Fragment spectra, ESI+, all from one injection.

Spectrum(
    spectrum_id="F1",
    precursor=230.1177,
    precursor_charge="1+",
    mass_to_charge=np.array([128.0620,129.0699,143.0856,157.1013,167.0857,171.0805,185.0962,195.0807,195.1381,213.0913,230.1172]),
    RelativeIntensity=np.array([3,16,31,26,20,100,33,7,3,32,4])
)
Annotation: Ion formula C14H16NO2+; adduct and structure open. RT = 356 s.
Fragment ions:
  230.1172 precursor
  213.0913 C14H13O2+ (NH3 lost)
  195.0807 C14H11O+ (H2O + NH3 lost)
  185.0962 C13H13O+ (CH3NO lost)
  171.0805 C12H11O+ (C2H5NO lost)
  167.0857 C13H11+ (CH5NO2 lost)
  157.1013 C12H13+ (C2H3NO2 lost)
  143.0856 C11H11+ (C3H5NO2 lost)
  129.0699 C10H9+ (C4H7NO2 lost)

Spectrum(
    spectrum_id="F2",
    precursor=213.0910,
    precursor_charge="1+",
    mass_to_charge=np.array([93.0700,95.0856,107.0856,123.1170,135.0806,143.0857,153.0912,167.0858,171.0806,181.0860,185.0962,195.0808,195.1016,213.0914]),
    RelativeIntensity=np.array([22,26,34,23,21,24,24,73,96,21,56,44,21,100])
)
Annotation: Ion formula C14H13O2+; adduct and structure open. Co-elutes with F1, which gives this ion as a fragment: possibly formed in the source. RT = 357 s.
Fragment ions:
  213.0914 precursor
  195.0808 C14H11O+ (H2O lost)
  185.0962 C13H13O+ (CO lost)
  171.0806 C12H11O+ (C2H2O lost)
  167.0858 C13H11+ (CH2O2 lost)
  143.0857 C11H11+ (C3H2O2 lost)
  93.0700 C7H9+ (C7H4O2 lost)

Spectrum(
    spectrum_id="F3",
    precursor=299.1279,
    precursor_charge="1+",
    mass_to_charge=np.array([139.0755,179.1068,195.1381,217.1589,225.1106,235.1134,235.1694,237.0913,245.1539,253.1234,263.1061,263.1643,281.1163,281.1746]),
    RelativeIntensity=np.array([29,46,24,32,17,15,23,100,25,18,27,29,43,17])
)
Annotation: Ion formula C18H19O4+; adduct and structure open. RT = 384 s.
Fragment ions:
  263.1061 C18H15O2+ (2 H2O lost)
  253.1234 C17H17O2+ (CH2O2 lost)
  237.0913 C16H13O2+ (C2H6O2 lost)
  179.1068 C11H15O2+ (C7H4O2 lost)
  139.0755 C8H11O2+ (C10H8O2 lost)

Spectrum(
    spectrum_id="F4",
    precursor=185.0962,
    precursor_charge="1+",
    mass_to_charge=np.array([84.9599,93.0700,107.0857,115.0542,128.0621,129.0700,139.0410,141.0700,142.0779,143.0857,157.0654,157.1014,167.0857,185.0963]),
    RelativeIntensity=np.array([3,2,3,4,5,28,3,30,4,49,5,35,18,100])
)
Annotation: Ion formula C13H13O+; adduct and structure open. RT = 393 s.
Fragment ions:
  185.0963 precursor
  167.0857 C13H11+ (H2O lost)
  157.1014 C12H13+ (CO lost)
  157.0654 C11H9O+ (C2H4 lost)
  143.0857 C11H11+ (C2H2O lost)
  141.0700 C11H9+ (C2H4O lost)
  129.0700 C10H9+ (C3H4O lost)
  115.0542 C9H7+ (C4H6O lost)
  93.0700 C7H9+ (C6H4O lost)

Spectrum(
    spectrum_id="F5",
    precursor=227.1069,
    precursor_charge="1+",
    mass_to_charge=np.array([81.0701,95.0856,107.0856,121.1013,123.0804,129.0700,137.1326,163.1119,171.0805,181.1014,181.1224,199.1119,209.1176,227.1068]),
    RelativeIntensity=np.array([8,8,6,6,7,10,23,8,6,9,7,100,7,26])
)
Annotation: Ion formula C15H15O2+; adduct and structure open. RT = 393 s.
Fragment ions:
  227.1068 precursor
  199.1119 C14H15O+ (CO lost)
  181.1014 C14H13+ (CH2O2 lost)
  171.0805 C12H11O+ (C3H4O lost)
  129.0700 C10H9+ (C5H6O2 lost)
  123.0804 C8H11O+ (C7H4O lost)
  107.0856 C8H11+ (C7H4O2 lost)
  95.0856 C7H11+ (C8H4O2 lost)
  81.0701 C6H9+ (C9H6O2 lost)

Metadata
Source given for the study: environmental samples
MS platform: Q Exactive
Preparation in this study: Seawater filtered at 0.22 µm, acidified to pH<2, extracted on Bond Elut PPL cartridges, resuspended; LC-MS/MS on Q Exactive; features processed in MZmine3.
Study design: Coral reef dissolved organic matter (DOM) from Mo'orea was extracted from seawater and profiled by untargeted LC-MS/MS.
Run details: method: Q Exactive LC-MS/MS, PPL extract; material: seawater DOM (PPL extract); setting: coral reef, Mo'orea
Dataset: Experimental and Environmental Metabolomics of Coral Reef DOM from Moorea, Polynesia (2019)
